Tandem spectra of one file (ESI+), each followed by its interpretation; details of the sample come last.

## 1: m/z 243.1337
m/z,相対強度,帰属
83.060,11,C4H7N2+
84.045,67,C4H6NO+
86.097,100,C5H12N+
98.097,3,
129.066,14,C5H9N2O2+
132.102,58,C6H14NO2+
141.066,5,C6H9N2O2+
197.129,53,C10H17N2O2+ (loss of CH2O2)
225.161,4,
243.134,12,C11H19N2O4+ precursor
What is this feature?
C11H19N2O4+; most likely C11H18N2O4 as [M+H]+. No structure assigned. Likely class: Carboxylic acids and derivatives. Retention time: 0.6 min.
Chance of each structure for C11H18N2O4 [M+H]+: 3-(5-butan-2-yl-3,6-dioxopiperazin-2-yl)propanoic acid, CCC(C)C1NC(=O)C(CCC(=O)O)NC1=O: 7%; PyroglutamylIsoleucine, CCC(C)C(NC(=O)C1CCC(=O)N1)C(=O)O: 6%; Pyroglutamylleucine, CC(C)CC(NC(=O)C1CCC(=O)N1)C(=O)O: 5%; other: 82%

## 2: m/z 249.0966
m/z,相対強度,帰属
59.050,2,
73.029,3,
87.044,29,C4H7O2+
89.060,5,C4H9O2+
99.044,5,C5H7O2+
103.039,100,C4H7O3+
107.070,4,
147.065,16,C6H11O4+
179.000,2,
191.092,4,C8H15O5+ (loss of C2H2O2)
205.016,4,
216.093,4,
249.097,7,C10H17O7+ precursor
What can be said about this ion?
C10H17O7+; most likely C10H16O7 as [M+H]+. No structure assigned. Retention time: 0.7 min.
Chance of each structure for C10H16O7 [M+H]+: 1,4,7,10,13-pentaoxacyclopentadecane-2,6-dione, O=C1COCC(=O)OCCOCCOCCO1: 19%; 1,4,7,10,13-pentaoxacyclopentadecane-2,12-dione, O=C1COCCOCCOCC(=O)OCCO1: 4%; O=C1COCCOCCOCCOC(=O)CO1 (in silico): 3%; O=C1COCCOCC(=O)OCCOCCO1 (in silico): 3%; other: 71%

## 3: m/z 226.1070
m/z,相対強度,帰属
55.055,20,C4H7+
76.935,2,
83.049,9,C5H7O+
86.096,3,C5H12N+
101.060,27,C5H9O2+
110.030,2,
126.055,64,C6H8NO2+
156.993,2,
203.001,2,
208.096,2,
226.108,100,C11H16NO4+ precursor
Annotation?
Tentative composition C11H16NO4+. Retention time: 0.8 min.
Chance of each structure for C11H15NO4 [M+H]+: 5-(3-hydroxy-2-methyl-4-oxo-1-pyridinyl)pentanoic acid, Cc1c(O)c(=O)ccn1CCCCC(=O)O: 35%; other: 65%

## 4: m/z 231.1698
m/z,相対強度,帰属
55.055,5,C4H7+
70.065,3,C4H8N+
72.081,89,C4H10N+
86.097,100,C5H12N+
87.100,3,
118.086,3,
132.102,7,C6H14NO2+ (loss of C5H9NO)
184.134,5,
185.165,5,C10H21N2O+ (loss of CH2O2)
199.058,3,
231.170,7,C11H23N2O3+ precursor
What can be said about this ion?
[M+H]+ of C11H22N2O3. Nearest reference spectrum ValylIsoleucine, CCC(C)C(NC(=O)C(N)C(C)C)C(=O)O; the fit is partial, so an isomer is as likely. Ambiguous: Leucylvaline (CC(C)CC(N)C(=O)NC(C(=O)O)C(C)C) fits too. Compound class: Organic acids and derivatives / Carboxylic acids and derivatives. Retention time: 0.8 min.

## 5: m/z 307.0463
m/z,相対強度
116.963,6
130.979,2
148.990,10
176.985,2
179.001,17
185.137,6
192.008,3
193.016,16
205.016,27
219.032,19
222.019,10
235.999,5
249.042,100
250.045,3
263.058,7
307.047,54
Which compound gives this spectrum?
Not annotated. Retention time: 0.8 min.

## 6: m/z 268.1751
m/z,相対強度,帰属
56.050,5,
59.050,8,C3H7O+
73.972,5,
74.060,55,
87.044,24,C4H7O2+
103.039,100,C4H7O3+
103.075,32,C5H11O2+
104.042,7,
110.071,11,
114.091,6,
119.070,8,C5H11O3+
120.081,12,
147.066,5,C6H11O4+
150.000,21,
166.087,34,C9H12NO2+
180.850,4,
193.991,11,
231.094,5,
Annotation?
Ion formula C11H26NO6+; adduct and structure open. Retention time: 1.0 min.

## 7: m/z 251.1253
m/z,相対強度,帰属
53.924,2,
59.050,5,C3H7O+
59.983,3,
87.044,43,C4H7O2+
89.060,29,C4H9O2+
109.984,3,
131.070,15,C6H11O3+
151.123,12,
155.996,3,
177.175,3,
251.125,100,C12H20NaO4+ precursor
Annotation?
Ion formula C12H20NaO4+; adduct and structure open. This ion alone may not settle the call. Retention time: 2.0 min.

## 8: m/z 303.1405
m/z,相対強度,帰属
231.084,100,C8H16NaO6+ (loss of C4H8O)
232.088,3,
303.141,76,C12H24NaO7+ precursor
Best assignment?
C12H24NaO7+; most likely C12H24O7 as [M+Na]+. No structure assigned. This ion alone may not settle the call. Retention time: 2.1 min.

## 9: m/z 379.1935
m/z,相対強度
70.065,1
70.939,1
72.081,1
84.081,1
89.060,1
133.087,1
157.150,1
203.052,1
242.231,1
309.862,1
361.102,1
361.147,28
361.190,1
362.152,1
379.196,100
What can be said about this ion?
Unassigned. Retention time: 2.1 min.

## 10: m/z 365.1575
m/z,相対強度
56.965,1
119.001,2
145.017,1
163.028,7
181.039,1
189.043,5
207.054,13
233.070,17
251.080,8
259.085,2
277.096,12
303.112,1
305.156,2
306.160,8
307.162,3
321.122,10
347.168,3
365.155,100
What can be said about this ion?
Unassigned. Retention time: 2.2 min.

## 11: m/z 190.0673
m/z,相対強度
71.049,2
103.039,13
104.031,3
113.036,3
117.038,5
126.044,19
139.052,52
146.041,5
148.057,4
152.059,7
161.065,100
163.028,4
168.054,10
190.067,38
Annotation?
Unassigned. Retention time: 2.3 min.

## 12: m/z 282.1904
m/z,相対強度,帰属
87.044,3,
89.060,100,C4H9O2+
107.070,2,
133.086,36,
177.112,18,
282.191,18,C12H28NO6+ precursor
Which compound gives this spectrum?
Ion formula C12H28NO6+; adduct and structure open. Likely class: Organooxygen compounds. Retention time: 2.3 min.

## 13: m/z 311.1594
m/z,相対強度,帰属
55.055,3,C4H7+
59.049,1,C3H7O+
83.049,1,C5H7O+
84.081,1,C5H10N+
87.044,2,C4H7O2+
89.060,3,C4H9O2+
101.060,4,C5H9O2+
103.039,5,C4H7O3+
103.075,1,C5H11O2+
104.042,1,
111.055,1,C5H7N2O+
112.040,2,C5H6NO2+
133.086,2,
193.097,12,C10H13N2O2+
210.131,1,
211.108,10,C10H15N2O3+
293.150,7,C15H21N2O4+ (loss of H2O)
311.160,100,C15H23N2O5+ precursor
What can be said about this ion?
Tentative composition C15H23N2O5+. Retention time: 2.3 min.

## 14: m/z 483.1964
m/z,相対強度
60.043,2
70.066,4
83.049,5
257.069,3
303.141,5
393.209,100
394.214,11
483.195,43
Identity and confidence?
Unassigned. Retention time: 2.4 min.

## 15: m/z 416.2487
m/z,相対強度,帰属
59.050,9,C3H7O+
72.081,8,
86.097,25,
87.044,51,C4H7O2+
89.060,100,C4H9O2+
103.039,95,C4H7O3+
103.075,9,C5H11O2+
131.071,18,C6H11O3+
133.086,58,
147.065,22,C6H11O4+
157.134,9,
163.097,9,C7H15O4+
177.112,10,
181.050,4,C9H9O4+
191.091,8,C8H15O5+
193.122,8,C12H17O2+
207.123,4,C9H19O5+
297.153,8,C12H25O8+
Best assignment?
Ion formula C17H38NO10+; adduct and structure open. Retention time: 2.4 min.

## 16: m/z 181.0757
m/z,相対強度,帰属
56.965,2,
83.049,2,
90.094,2,
93.070,2,
99.004,2,
111.043,2,
121.101,2,
122.096,3,
135.081,2,
136.076,3,
138.032,3,
138.091,2,
139.039,2,
139.075,2,
147.038,2,
154.065,35,C11H8N+ (loss of HCN)
160.056,2,
181.076,100,C12H9N2+ precursor
Which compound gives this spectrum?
Ion formula C12H9N2+; adduct and structure open. Retention time: 2.5 min.
Chance of each structure for C12H8N2 [M+H]+: Phenazine, c1ccc2nc3ccccc3nc2c1: 37%; 1,10-Phenanthroline, c1cnc2c(c1)ccc1cccnc12: 13%; other: 50%

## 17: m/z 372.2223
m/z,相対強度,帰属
73.029,63,C3H5O2+
87.044,3,
89.060,100,C4H9O2+
90.063,3,
133.086,60,
134.089,2,
177.112,14,
205.107,3,
239.149,2,
283.175,2,
327.201,17,C14H31O8+ (loss of CH3NO)
355.196,3,
What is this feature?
C15H34NO9+; most likely C15H30O9 as [M+NH4]+. No structure assigned. Likely class: Carboxylic acids and derivatives. Retention time: 2.6 min.
Chance of each structure for C15H30O9 [M+NH4]+: O=COCCOCCOCCOCCOCCOCCOCCO (in silico): 22%; O=C(O)CCOCCOCCOCCOCCOCCOCCO: 5%; other: 73%

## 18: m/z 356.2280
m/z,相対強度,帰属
59.050,10,C3H7O+
73.029,14,C3H5O2+
73.065,5,C4H9O+
86.097,9,
87.044,100,C4H7O2+
89.060,97,C4H9O2+
103.075,11,C5H11O2+
117.091,10,C6H13O2+
131.070,34,C6H11O3+
132.102,4,
133.086,55,
163.097,5,C7H15O4+
175.097,18,C8H15O4+
177.112,13,
253.165,4,
311.206,7,C14H31O7+ (loss of CH3NO)
339.201,5,C15H31O8+ (loss of NH3)
356.228,17,C15H34NO8+ precursor
Identity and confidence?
C15H34NO8+; most likely C15H30O8 as [M+NH4]+. No structure assigned. Retention time: 2.8 min.
Chance of each structure for C15H30O8 [M+NH4]+: COCCOCCOCCOCCOCCOCCC(=O)OC: 40%; COCCOCCOCCOCCOCCOCCOCC=O: 4%; other: 56%

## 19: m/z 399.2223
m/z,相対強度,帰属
73.029,97,C3H5O2+
87.044,5,C4H7O2+
89.060,100,C4H9O2+
90.063,2,
107.070,2,
117.055,2,
133.086,45,
177.112,9,
205.107,2,
Identity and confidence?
C17H35O10+; most likely C17H34O10 as [M+H]+. No structure assigned. Retention time: 2.8 min.
Chance of each structure for C17H34O10 [M+H]+: O=COCCOCCOCCOCCOCCOCCOCCOCCO (in silico): 17%; O=C(O)CCOCCOCCOCCOCCOCCOCCOCCO: 15%; other: 68%

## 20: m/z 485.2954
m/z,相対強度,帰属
73.065,4,
87.044,33,C4H7O2+
89.060,100,C4H9O2+
107.070,3,
131.071,6,C6H11O3+
133.086,38,
177.112,4,
447.347,3,
What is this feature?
Ion formula C22H45O11+; adduct and structure open. Retention time: 2.9 min.

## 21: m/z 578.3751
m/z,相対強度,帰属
59.050,6,C3H7O+
81.034,3,
87.044,49,C4H7O2+
89.060,100,C4H9O2+
90.063,3,
103.039,69,C4H7O3+
103.075,6,C5H11O2+
107.070,4,
121.086,4,C5H13O3+
131.070,17,C6H11O3+
133.086,63,
147.065,10,C6H11O4+
163.097,3,
175.097,8,C8H15O4+
177.112,14,
191.091,6,C8H15O5+
207.123,4,
447.347,4,
What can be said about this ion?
C25H56NO13+; most likely C25H52O13 as [M+NH4]+. No structure assigned. Likely class: Organooxygen compounds. Retention time: 2.9 min.
Chance of each structure for C25H52O13 [M+NH4]+: COCCOCCOCCOCCOCCOCCOCCOCCOCCOCCOCCOCCO: 49%; CC(O)COCCOCCOCCOCCOCCOCCOCCOCCOCCOCCOCCO: 3%; other: 48%

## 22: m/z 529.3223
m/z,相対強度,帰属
59.049,2,
70.065,3,
72.081,3,
73.029,3,
73.065,2,
81.070,2,
83.049,2,
86.097,6,
87.044,47,C4H7O2+
89.060,100,C4H9O2+
103.039,2,
107.070,3,
131.070,6,C6H11O3+
133.086,37,
177.113,2,
185.132,3,
267.105,3,
447.342,2,
Best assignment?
Ion formula C24H49O12+; adduct and structure open. Retention time: 2.9 min.
Chance of each structure: dodecaethylene glycol, OCCOCCOCCOCCOCCOCCOCCOCCOCCOCCOCCOCCO as [M+H-H2O]+: 25%; C=COCCOCCOCCOCCOCCOCCOCCOCCOCCOCCOCCO as [M+H]+: 23%; CCOCCOCCOCCOCCOCCOCCOCCOCCOCCOCCC(=O)OC as [M+H]+: 9%; 18-Crown-6, C1COCCOCCOCCOCCOCCO1 as [2M+H]+: 4%; C1COCCOCCOCCOCCOCCOCCOCCOCCOCCOCCOCCO1 as [M+H]+: 3%; other: 36%

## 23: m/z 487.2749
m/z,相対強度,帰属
59.050,7,C3H7O+
73.029,100,C3H5O2+
73.065,2,
87.044,11,C4H7O2+
89.060,95,C4H9O2+
90.063,2,
103.039,4,
107.070,2,
117.055,20,C5H9O3+
131.071,2,
133.086,46,
161.081,3,
177.112,8,
205.107,2,
447.348,3,
Best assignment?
Tentative composition C21H43O12+. Retention time: 3.1 min.
Chance of each structure for C21H42O12 [M+H]+: O=COCCOCCOCCOCCOCCOCCOCCOCCOCCOCCO (in silico): 14%; other: 86%

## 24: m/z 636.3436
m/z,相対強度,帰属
73.065,2,
87.044,15,C4H7O2+
89.060,100,C4H9O2+
90.063,5,
131.070,4,
133.086,46,
134.089,4,
177.112,8,
What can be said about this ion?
C26H54NO16+; most likely C26H50O16 as [M+NH4]+. No structure assigned. Likely class: Carboxylic acids and derivatives. Retention time: 3.1 min.
Chance of each structure for C26H50O16 [M+NH4]+: O=C(COCCOCC(=O)OCCOCCOCCOCCOCCO)OCCOCCOCCOCCOCCO (in silico): 9%; O=C(COCCOCCOCCOCCOCCO)OCCOC(=O)COCCOCCOCCOCCOCCO (in silico): 3%; other: 88%

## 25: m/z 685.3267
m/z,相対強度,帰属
55.055,25,C4H7+
67.055,24,C5H7+
79.055,66,C6H7+
81.034,100,C5H5O+
81.070,38,C6H9+
83.049,68,C5H7O+
87.044,21,C4H7O2+
89.060,26,C4H9O2+
91.054,42,C7H7+
93.070,36,C7H9+
95.049,49,C6H7O+
95.086,29,C7H11+
97.065,25,C6H9O+
105.070,41,C8H9+
117.070,24,C9H9+
119.086,25,C9H11+
131.086,38,C10H11+
685.326,100,C30H53O17+ precursor
Best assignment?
Ion C30H53O17+; neutral C30H52O17, RDBE 5; structure open. Retention time: 3.1 min.

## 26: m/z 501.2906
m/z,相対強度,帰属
73.029,2,
87.044,100,C4H7O2+
89.060,28,C4H9O2+
115.076,6,C6H11O2+
131.070,3,
133.086,13,
177.112,2,
Which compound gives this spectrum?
Ion formula C22H45O12+; adduct and structure open. Retention time: 3.2 min.

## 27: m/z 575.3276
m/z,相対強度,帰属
59.050,13,C3H7O+
73.029,100,C3H5O2+
79.054,7,C6H7+
81.034,10,C5H5O+
81.070,4,
83.049,8,C5H7O+
87.044,25,C4H7O2+
89.060,99,C4H9O2+
93.070,4,C7H9+
95.049,6,C6H7O+
103.039,12,C4H7O3+
105.070,4,C8H9+
117.055,32,C5H9O3+
131.071,5,C6H11O3+
131.085,4,C10H11+
133.086,49,
177.112,8,
447.346,4,
Best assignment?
C25H51O14+; most likely C25H50O14 as [M+H]+. No structure assigned. Likely class: Carboxylic acids and derivatives. Retention time: 3.2 min.
Chance of each structure for C25H50O14 [M+H]+: O=COCCOCCOCCOCCOCCOCCOCCOCCOCCOCCOCCOCCO (in silico): 16%; O=C(O)CCOCCOCCOCCOCCOCCOCCOCCOCCOCCOCCOCCO: 6%; COC(=O)COCCOCCOCCOCCOCCOCCOCCOCCOCCOCCOCCO: 4%; other: 74%

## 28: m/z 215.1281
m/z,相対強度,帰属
55.055,11,C4H7+
67.055,5,C5H7+
69.034,2,C4H5O+
69.070,2,C5H9+
70.065,2,
79.055,4,C6H7+
81.070,3,C6H9+
83.086,10,C6H11+
91.054,4,C7H7+
93.070,2,C7H9+
97.101,27,C7H13+
105.070,9,C8H9+
107.086,8,C8H11+
125.096,20,C8H13O+ (loss of C3H6O3)
133.101,8,
134.110,2,
189.112,3,C9H17O4+ (loss of C2H2)
215.128,100,C11H19O4+ precursor
Annotation?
Level 3: related to the [M+H]+ ion of Azelaic acid, O=C(O)CCCCCCCC(=O)O, with +C2H2 (+26.0157 Da). 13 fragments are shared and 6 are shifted. That gives C11H18O4 ([M+H]+). Reads as C2H2 more (two carbons and a double bond). Treat the relationship as a lead only. Retention time: 3.7 min.

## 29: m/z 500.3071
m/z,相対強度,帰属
73.029,3,
79.055,2,
83.049,2,
83.086,7,C6H11+
87.044,4,
89.060,18,C4H9O2+
93.070,2,
95.086,2,
99.044,3,
111.081,4,C7H11O+
133.086,8,
183.102,5,C10H15O3+
201.112,100,C10H17O4+
202.116,5,
245.139,14,C12H21O5+
289.165,12,
333.190,4,
465.270,4,
Best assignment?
C22H46NO11+; most likely C22H42O11 as [M+NH4]+. No structure assigned. Retention time: 3.7 min.

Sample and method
Source: Homo sapiens
Mass spectrometer: Q Exactive
Swab type: S1
Extract: 90% ethanol
Method: C18 RP-UHPLC Q Exactive positive
Material: feces
Data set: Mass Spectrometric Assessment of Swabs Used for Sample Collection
